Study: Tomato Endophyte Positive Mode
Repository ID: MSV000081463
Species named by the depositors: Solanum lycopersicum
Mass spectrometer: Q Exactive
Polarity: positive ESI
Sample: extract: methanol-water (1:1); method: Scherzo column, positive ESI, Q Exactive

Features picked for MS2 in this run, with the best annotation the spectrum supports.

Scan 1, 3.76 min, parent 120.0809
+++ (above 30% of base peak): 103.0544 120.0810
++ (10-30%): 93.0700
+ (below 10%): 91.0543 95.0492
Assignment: Assigned ions: 103.0544 C8H7+, 93.0700 C7H9+, 91.0543 C7H7+. The ion is C8H10N+. Confidence 1.00.

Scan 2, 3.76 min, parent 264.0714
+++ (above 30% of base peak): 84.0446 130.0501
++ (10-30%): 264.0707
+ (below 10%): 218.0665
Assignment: Fragments: 218.0665 C8H12NO6+, 130.0501 C5H8NO3+, 84.0446 C4H6NO+. Ion C9H14NO8+, likely [M+H]+ of C9H13NO8; structure open. Confidence 1.00.

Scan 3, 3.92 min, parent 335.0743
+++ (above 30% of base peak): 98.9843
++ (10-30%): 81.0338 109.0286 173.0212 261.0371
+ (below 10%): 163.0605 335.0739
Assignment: Main product ions: 173.0212 C3H10O6P+, 98.9843 H4O4P+. Ion C9H20O11P+, likely [M+H]+ of C9H19O11P; structure open. Confidence 1.00.
Ranked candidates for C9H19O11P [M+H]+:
  0.39 Glycerylphosphoinositol, O=P(O)(OCC(O)CO)OC1C(O)C(O)C(O)C(O)C1O
  0.04 O=P(O)(OCC(O)CO)OC1OC(CO)C(O)C(O)C1O
  0.03 O=P(O)(OC(CO)CO)OC1C(O)C(O)C(O)C(O)C1O (in silico)
  0.54 none of these

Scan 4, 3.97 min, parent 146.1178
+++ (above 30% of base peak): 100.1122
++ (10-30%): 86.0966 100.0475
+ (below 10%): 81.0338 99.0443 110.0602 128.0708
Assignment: Peaks explained: 100.1122 C6H14N+, 86.0966 C5H12N+. The ion is C7H16NO2+. Confidence 1.00.

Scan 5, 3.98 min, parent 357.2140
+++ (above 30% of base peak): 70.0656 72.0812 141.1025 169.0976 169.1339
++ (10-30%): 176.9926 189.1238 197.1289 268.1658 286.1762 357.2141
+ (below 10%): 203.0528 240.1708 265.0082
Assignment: Assigned ions: 169.0976 C8H13N2O2+, 141.1025 C7H13N2O+, 72.0812 C4H10N+, 70.0656 C4H8N+. Ion C16H29N4O5+, likely [M+H]+ of C16H28N4O5; structure open. Confidence 0.99.
Ranked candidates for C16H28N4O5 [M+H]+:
  0.19 CC(N)C(=O)N1CCCC1C(=O)NC(C(=O)NC(C)C(=O)O)C(C)C (in silico)
  0.81 none of these

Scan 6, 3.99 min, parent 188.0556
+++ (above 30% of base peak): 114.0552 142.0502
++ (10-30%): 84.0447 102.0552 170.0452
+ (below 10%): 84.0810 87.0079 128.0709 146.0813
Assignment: Fragments: 170.0452 C7H8NO4+, 142.0502 C6H8NO3+, 114.0552 C5H8NO2+, 102.0552 C4H8NO2+, 87.0079 C3H3O3+, 84.0447 C4H6NO+. The ion is C7H10NO5+. Confidence 0.99.
Ranked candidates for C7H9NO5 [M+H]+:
  0.22 Macpca, O=C(O)CC(=O)NC1(C(=O)O)CC1
  0.78 none of these

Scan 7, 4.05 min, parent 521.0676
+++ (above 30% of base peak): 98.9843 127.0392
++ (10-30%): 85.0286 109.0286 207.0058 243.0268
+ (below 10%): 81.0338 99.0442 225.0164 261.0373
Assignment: Peaks explained: 127.0392 C6H7O3+, 109.0286 C6H5O2+, 98.9843 H4O4P+. The ion is C12H27O18P2+. Confidence 0.99.
Ranked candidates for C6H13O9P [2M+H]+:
  0.38 Glucose 6-phosphate, O=P(O)(O)OCC1OC(O)C(O)C(O)C1O
  0.62 none of these

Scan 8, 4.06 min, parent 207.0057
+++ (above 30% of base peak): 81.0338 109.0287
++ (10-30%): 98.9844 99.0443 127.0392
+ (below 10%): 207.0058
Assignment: Fragment formulas: 109.0287 C6H5O2+, 81.0338 C5H5O+. The ion is C6H8O6P+. Confidence 1.00.

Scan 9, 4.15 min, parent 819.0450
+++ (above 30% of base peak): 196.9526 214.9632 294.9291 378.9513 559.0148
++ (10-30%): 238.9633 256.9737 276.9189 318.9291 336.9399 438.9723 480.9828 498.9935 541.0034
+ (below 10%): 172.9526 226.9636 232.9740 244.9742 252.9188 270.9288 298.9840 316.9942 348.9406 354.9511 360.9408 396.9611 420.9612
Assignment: Unassigned.

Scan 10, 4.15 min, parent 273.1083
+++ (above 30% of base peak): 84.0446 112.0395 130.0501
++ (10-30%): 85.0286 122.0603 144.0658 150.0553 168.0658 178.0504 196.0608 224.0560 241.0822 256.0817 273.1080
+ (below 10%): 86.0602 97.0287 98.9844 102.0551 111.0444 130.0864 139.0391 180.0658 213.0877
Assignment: Fragment formulas: 130.0501 C5H8NO3+, 112.0395 C5H6NO2+, 84.0446 C4H6NO+. Ion C11H17N2O6+, likely [M+H]+ of C11H16N2O6; structure open. Confidence 0.78.

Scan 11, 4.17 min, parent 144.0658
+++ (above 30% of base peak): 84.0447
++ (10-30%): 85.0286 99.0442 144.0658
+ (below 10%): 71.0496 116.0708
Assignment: Fragment formulas: 99.0442 C5H7O2+, 85.0286 C4H5O2+, 84.0447 C4H6NO+. The ion is C6H10NO3+. Confidence 1.00.

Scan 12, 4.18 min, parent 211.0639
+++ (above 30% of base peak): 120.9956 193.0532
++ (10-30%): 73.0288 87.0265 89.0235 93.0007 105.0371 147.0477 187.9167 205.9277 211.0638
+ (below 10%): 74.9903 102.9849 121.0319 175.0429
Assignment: Ion C7H15O5S+, likely [M+H]+ of C7H14O5S; structure open. Confidence 0.91.
